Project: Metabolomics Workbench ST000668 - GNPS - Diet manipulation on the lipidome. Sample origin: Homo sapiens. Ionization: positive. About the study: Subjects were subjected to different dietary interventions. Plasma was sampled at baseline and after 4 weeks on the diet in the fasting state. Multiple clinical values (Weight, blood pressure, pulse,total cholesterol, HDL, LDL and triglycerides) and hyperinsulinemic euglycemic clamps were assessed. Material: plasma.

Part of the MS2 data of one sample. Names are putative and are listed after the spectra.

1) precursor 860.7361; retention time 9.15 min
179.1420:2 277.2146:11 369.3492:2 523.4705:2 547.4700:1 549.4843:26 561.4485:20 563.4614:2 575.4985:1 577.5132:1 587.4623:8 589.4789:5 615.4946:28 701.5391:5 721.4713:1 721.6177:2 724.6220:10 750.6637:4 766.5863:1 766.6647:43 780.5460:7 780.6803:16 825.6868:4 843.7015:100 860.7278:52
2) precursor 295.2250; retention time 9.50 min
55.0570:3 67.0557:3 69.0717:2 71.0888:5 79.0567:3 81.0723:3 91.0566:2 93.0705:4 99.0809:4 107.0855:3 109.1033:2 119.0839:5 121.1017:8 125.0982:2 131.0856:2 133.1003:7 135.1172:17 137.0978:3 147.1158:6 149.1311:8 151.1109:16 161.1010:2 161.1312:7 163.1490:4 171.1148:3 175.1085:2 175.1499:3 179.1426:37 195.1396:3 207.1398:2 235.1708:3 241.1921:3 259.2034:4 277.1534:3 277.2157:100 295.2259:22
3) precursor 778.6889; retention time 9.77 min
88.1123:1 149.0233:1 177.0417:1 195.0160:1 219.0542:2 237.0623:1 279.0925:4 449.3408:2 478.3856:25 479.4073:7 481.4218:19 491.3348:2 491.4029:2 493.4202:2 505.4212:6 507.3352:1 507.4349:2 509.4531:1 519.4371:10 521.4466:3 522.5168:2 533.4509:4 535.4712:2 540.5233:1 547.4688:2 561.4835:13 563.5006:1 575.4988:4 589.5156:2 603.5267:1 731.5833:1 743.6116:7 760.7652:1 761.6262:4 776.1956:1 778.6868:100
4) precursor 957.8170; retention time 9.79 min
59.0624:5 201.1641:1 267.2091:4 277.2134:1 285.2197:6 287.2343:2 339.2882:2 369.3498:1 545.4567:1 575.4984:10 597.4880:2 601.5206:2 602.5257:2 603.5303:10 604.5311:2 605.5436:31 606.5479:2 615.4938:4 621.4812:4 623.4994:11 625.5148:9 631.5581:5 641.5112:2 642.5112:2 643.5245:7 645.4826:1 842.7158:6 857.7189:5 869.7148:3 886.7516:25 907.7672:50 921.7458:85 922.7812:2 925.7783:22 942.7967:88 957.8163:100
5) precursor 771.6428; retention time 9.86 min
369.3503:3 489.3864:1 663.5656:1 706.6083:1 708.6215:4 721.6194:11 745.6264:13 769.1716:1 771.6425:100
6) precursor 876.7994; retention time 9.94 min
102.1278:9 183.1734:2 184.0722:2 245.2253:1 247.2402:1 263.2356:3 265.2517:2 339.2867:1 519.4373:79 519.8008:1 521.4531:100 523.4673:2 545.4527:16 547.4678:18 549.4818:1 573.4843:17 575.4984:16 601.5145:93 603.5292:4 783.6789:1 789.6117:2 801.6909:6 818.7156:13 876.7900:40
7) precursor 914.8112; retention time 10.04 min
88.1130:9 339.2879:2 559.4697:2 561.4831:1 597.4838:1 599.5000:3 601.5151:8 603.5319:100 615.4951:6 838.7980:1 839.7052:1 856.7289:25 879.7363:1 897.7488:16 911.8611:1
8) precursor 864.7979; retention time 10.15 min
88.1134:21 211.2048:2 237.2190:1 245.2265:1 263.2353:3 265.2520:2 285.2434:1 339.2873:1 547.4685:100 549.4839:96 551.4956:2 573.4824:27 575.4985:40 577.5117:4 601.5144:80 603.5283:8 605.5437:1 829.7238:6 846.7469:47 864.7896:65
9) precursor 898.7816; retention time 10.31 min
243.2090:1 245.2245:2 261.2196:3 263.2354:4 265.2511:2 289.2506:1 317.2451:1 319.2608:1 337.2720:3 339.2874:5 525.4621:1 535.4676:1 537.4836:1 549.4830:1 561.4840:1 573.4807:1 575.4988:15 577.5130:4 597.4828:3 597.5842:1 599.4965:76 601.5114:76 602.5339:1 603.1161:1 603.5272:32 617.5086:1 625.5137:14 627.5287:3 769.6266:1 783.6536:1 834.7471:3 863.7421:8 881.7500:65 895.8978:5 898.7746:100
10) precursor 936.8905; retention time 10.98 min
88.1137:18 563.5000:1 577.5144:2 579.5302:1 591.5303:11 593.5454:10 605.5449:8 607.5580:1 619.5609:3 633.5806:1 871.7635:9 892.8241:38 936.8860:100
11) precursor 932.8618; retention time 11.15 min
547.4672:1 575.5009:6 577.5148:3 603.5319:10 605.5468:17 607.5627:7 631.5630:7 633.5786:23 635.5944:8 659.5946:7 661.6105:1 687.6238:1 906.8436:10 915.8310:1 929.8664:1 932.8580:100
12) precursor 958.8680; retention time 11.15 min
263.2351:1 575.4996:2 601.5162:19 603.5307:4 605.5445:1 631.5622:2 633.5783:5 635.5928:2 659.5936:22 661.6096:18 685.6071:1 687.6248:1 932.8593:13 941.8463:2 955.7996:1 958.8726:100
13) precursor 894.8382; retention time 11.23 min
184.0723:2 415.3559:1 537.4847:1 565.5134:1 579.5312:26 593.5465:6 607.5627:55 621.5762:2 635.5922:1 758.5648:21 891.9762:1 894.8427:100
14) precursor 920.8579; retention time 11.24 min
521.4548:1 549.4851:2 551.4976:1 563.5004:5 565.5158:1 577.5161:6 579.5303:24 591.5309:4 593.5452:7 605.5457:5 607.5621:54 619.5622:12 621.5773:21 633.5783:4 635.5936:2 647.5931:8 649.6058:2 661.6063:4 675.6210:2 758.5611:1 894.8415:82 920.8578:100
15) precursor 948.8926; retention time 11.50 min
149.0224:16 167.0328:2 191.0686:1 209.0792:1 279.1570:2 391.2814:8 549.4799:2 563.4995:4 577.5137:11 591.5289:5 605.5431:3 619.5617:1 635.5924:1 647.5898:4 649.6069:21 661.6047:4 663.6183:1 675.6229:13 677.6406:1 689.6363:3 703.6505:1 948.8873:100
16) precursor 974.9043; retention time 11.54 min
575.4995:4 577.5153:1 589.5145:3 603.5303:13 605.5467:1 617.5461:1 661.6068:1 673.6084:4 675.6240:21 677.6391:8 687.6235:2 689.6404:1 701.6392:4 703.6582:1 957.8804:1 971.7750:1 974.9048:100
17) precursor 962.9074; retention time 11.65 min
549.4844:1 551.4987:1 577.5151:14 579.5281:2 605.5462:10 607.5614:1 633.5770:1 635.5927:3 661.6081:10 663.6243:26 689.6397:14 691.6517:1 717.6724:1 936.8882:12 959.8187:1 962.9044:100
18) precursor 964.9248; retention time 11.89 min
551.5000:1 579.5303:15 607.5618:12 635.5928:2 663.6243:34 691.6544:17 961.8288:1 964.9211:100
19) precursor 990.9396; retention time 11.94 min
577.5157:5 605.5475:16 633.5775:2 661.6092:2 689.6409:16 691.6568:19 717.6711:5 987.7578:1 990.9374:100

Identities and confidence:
1 (860.7361): Ion formula C53H98NO7+; adduct and structure open. Likely class: Glycerolipids.
Annotated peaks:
- 860.7278 = precursor
- 843.7015 = C53H95O7+ loss of NH3
- 780.6803 = C51H90NO4+ loss of C2H8O3
- 766.6647 = C50H88NO4+ loss of C3H10O3
- 615.4946 = C39H67O5+
- 589.4789 = C37H65O5+
- 587.4623 = C37H63O5+
- 561.4485 = C35H61O5+
- 549.4843 = C35H65O4+
- 277.2146 = C18H29O2+
2 (295.2250): Ion formula C18H31O3+; adduct and structure open.
Annotated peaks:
- 295.2259 = precursor
- 277.2157 = C18H29O2+ loss of H2O
- 259.2034 = C18H27O+ loss of 2 H2O
- 179.1426 = C12H19O+
- 163.1490 = C12H19+
- 161.1312 = C12H17+
- 151.1109 = C10H15O+
- 149.1311 = C11H17+
- 147.1158 = C11H15+
- 135.1172 = C10H15+
- 133.1003 = C10H13+
- 121.1017 = C9H13+
- 93.0705 = C7H9+
3 (778.6889): Ion formula C48H92NO6+; adduct and structure open. Likely class: Glycerolipids.
Annotated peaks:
- 778.6868 = precursor
- 589.5156 = C38H69O4+
- 575.4988 = C37H67O4+
- 563.5006 = C36H67O4+
- 561.4835 = C36H65O4+
- 547.4688 = C35H63O4+
- 535.4712 = C34H63O4+
- 521.4466 = C32H59NO4+•
- 519.4371 = C33H59O4+
- 505.4212 = C32H57O4+
- 493.4202 = C31H57O4+
- 481.4218 = C30H57O4+
- 479.4073 = C30H55O4+
- 478.3856 = C29H52NO4+
- 149.0233 = C8H5O3+
4 (957.8170): Ion formula C59H109N2O7+; adduct and structure open. This ion alone may not settle the call.
Annotated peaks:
- 957.8163 = precursor
- 942.7967 = C58H106N2O7+•
- 886.7516 = C55H100NO7+ loss of C4H9N
- 857.7189 = C54H97O7+
- 842.7158 = C53H96NO6+
- 631.5581 = C36H75N2O6+
- 623.4994 = C36H67N2O6+
- 621.4812 = C36H65N2O6+
- 605.5436 = C34H73N2O6+
- 285.2197 = C20H29O+
- 267.2091 = C20H27+
5 (771.6428): Tentative composition C47H88NaO6+.
Annotated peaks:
- 771.6425 = precursor
- 745.6264 = C45H86NaO6+ loss of C2H2
6 (876.7994): C55H106NO6+; most likely C55H102O6 as [M+NH4]+. No structure assigned.
Annotated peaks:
- 876.7900 = precursor
- 818.7156 = C51H96NO6+ loss of C4H10
- 603.5292 = C39H71O4+
- 575.4984 = C37H67O4+
- 547.4678 = C35H63O4+
- 521.4531 = C33H61O4+
- 519.4373 = C33H59O4+
7 (914.8112): C58H108NO6+; most likely C58H104O6 as [M+NH4]+. No structure assigned. Likely class: Glycerolipids.
Annotated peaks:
- 615.4951 = C39H67O5+
- 603.5319 = C39H71O4+
- 601.5151 = C39H69O4+
8 (864.7979): Unassigned.
9 (898.7816): Level 4: C57H104NO6+.
Annotated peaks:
- 898.7746 = precursor
- 863.7421 = C57H99O5+ loss of H2O + NH3
- 834.7471 = C52H100NO6+ loss of C5H4
- 625.5137 = C41H69O4+
- 597.4828 = C39H65O4+
- 575.4988 = C37H67O4+
- 339.2874 = C21H39O3+
- 263.2354 = C18H31O+
- 261.2196 = C18H29O+
10 (936.8905): Ion formula C59H118NO6+; adduct and structure open. Likely class: Glycerolipids.
Annotated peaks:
- 936.8860 = precursor
- 892.8241 = C56H110NO6+ loss of C3H8
- 593.5454 = C38H73O4+
11 (932.8618): Ion formula C59H114NO6+; adduct and structure open. Likely class: Glycerolipids.
Annotated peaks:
- 932.8580 = precursor
- 915.8310 = C59H111O6+ loss of NH3
- 906.8436 = C57H112NO6+ loss of C2H2
- 659.5946 = C43H79O4+
- 635.5944 = C41H79O4+
- 633.5786 = C41H77O4+
- 631.5630 = C41H75O4+
- 607.5627 = C39H75O4+
- 605.5468 = C39H73O4+
- 603.5319 = C39H71O4+
- 577.5148 = C37H69O4+
- 575.5009 = C37H67O4+
- 547.4672 = C35H63O4+
12 (958.8680): Ion formula C61H116NO6+; adduct and structure open. Likely class: Glycerolipids.
Annotated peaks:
- 958.8726 = precursor
- 941.8463 = C61H113O6+ loss of NH3
- 932.8593 = C59H114NO6+ loss of C2H2
- 661.6096 = C43H81O4+
- 659.5936 = C43H79O4+
- 635.5928 = C41H79O4+
- 633.5783 = C41H77O4+
- 631.5622 = C41H75O4+
- 605.5445 = C39H73O4+
- 603.5307 = C39H71O4+
- 601.5162 = C39H69O4+
- 575.4996 = C37H67O4+
13 (894.8382): C56H112NO6+; most likely C56H108O6 as [M+NH4]+. No structure assigned. Likely class: Glycerolipids.
Annotated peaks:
- 894.8427 = precursor
- 621.5762 = C40H77O4+
- 607.5627 = C39H75O4+
- 593.5465 = C38H73O4+
- 579.5312 = C37H71O4+
14 (920.8579): Ion formula C58H114NO6+; adduct and structure open. Likely class: Glycerolipids.
Annotated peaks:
- 920.8578 = precursor
- 894.8415 = C56H112NO6+ loss of C2H2
- 661.6063 = C43H81O4+
- 647.5931 = C42H79O4+
- 633.5783 = C41H77O4+
- 621.5773 = C40H77O4+
- 619.5622 = C40H75O4+
- 607.5621 = C39H75O4+
- 605.5457 = C39H73O4+
- 593.5452 = C38H73O4+
- 591.5309 = C38H71O4+
- 579.5303 = C37H71O4+
- 577.5161 = C37H69O4+
- 563.5004 = C36H67O4+
15 (948.8926): Lipid: TG 57:1 (C60H114O6, [M+NH4]+).
Annotated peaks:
- 948.8873 = precursor
- 677.6406 = C44H85O4+
- 675.6229 = C44H83O4+
- 649.6069 = C42H81O4+
- 591.5289 = C38H71O4+
- 577.5137 = C37H69O4+
- 563.4995 = C36H67O4+
- 391.2814 = C24H39O4+
- 279.1570 = C16H23O4+
- 209.0792 = C11H13O4+
- 191.0686 = C11H11O3+
- 167.0328 = C8H7O4+
- 149.0224 = C8H5O3+
16 (974.9043): [M+NH4]+ of TG 59:2, C62H116O6 (rule-based lipid annotation). Sum composition; the individual chains are not resolved.
Annotated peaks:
- 974.9048 = precursor
- 957.8804 = C62H117O6+ loss of NH3
- 701.6392 = C46H85O4+
- 689.6404 = C45H85O4+
- 687.6235 = C45H83O4+
- 677.6391 = C44H85O4+
- 675.6240 = C44H83O4+
- 673.6084 = C44H81O4+
- 661.6068 = C43H81O4+
- 617.5461 = C40H73O4+
- 603.5303 = C39H71O4+
- 589.5145 = C38H69O4+
- 577.5153 = C37H69O4+
- 575.4995 = C37H67O4+
17 (962.9074): Ion formula C61H120NO6+; adduct and structure open. Likely class: Glycerolipids.
Annotated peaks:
- 962.9044 = precursor
- 936.8882 = C59H118NO6+ loss of C2H2
- 689.6397 = C45H85O4+
- 663.6243 = C43H83O4+
- 661.6081 = C43H81O4+
- 635.5927 = C41H79O4+
- 605.5462 = C39H73O4+
- 577.5151 = C37H69O4+
- 551.4987 = C35H67O4+
18 (964.9248): Lipid: TG 58:0 (C61H118O6, [M+NH4]+).
Annotated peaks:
- 964.9211 = precursor
- 691.6544 = C45H87O4+
- 663.6243 = C43H83O4+
- 635.5928 = C41H79O4+
- 607.5618 = C39H75O4+
- 579.5303 = C37H71O4+
- 551.5000 = C35H67O4+
19 (990.9396): [M+NH4]+ of TG 60:1, C63H120O6 (rule-based lipid annotation).
Annotated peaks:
- 990.9374 = precursor
- 717.6711 = C47H89O4+
- 691.6568 = C45H87O4+
- 689.6409 = C45H85O4+
- 661.6092 = C43H81O4+
- 633.5775 = C41H77O4+
- 605.5475 = C39H73O4+
- 577.5157 = C37H69O4+
